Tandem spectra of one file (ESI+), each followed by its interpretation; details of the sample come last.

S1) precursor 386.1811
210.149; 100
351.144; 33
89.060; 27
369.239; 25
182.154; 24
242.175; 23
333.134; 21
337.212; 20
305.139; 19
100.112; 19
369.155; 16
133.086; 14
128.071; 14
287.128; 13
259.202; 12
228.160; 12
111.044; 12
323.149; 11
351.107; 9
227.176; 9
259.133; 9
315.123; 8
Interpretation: The ion is C18H28NO8+. Estimated probability 1.00. It comes off at 288 s.

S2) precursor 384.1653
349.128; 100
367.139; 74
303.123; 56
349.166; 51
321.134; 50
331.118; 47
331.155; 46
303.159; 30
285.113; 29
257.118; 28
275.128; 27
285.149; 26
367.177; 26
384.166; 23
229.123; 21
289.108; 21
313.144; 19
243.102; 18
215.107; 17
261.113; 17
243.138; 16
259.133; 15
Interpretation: The ion is C18H26NO8+. Estimated probability 1.00. It comes off at 288 s.

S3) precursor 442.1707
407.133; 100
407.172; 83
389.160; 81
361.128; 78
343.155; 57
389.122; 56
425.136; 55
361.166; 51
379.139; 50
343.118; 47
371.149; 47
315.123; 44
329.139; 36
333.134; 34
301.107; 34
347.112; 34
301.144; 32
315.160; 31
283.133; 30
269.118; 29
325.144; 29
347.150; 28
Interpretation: Ion C20H28NO10+, likely [M+NH4]+ of C20H24O10; structure open. Estimated probability 0.95. It comes off at 289 s.

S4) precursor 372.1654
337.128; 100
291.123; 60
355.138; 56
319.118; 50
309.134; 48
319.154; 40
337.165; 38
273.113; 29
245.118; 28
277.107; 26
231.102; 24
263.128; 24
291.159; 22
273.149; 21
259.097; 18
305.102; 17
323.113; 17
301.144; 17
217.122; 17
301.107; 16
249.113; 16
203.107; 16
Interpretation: Ion C17H26NO8+, likely [M+NH4]+ of C17H22O8; structure open. Estimated probability 0.97. It comes off at 290 s.

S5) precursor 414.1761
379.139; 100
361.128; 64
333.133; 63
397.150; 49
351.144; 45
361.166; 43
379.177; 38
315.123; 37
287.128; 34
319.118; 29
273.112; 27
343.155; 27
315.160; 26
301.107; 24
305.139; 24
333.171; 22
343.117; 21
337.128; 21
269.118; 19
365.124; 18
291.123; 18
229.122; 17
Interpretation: Ion C19H28NO9+, likely [M+NH4]+ of C19H24O9; structure open. Estimated probability 0.97. It comes off at 290 s.

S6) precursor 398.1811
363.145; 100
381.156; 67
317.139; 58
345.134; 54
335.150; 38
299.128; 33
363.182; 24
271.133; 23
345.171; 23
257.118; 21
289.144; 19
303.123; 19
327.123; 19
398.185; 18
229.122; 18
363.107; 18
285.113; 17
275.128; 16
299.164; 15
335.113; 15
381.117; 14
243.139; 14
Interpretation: Ion C19H28NO8+, likely [M+NH4]+ of C19H24O8; structure open. Estimated probability 0.99. It comes off at 292 s.

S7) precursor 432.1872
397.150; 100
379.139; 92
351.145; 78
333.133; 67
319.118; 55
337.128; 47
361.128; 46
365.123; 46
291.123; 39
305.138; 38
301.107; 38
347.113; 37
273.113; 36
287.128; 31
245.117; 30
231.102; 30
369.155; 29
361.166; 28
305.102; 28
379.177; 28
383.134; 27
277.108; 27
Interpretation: Ion C19H30NO10+, likely [M+NH4]+ of C19H26O10; structure open. Estimated probability 0.93. It comes off at 292 s.

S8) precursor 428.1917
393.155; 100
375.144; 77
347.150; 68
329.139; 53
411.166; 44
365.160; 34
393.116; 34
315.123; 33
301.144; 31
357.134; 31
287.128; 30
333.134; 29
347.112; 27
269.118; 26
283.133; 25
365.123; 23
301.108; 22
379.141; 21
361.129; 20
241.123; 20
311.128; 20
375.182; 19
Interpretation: Ion C20H30NO9+, likely [M+NH4]+ of C20H26O9; structure open. Estimated probability 0.99. It comes off at 293 s.

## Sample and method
Source given for the study: environmental samples
Instrument: Q Exactive
Study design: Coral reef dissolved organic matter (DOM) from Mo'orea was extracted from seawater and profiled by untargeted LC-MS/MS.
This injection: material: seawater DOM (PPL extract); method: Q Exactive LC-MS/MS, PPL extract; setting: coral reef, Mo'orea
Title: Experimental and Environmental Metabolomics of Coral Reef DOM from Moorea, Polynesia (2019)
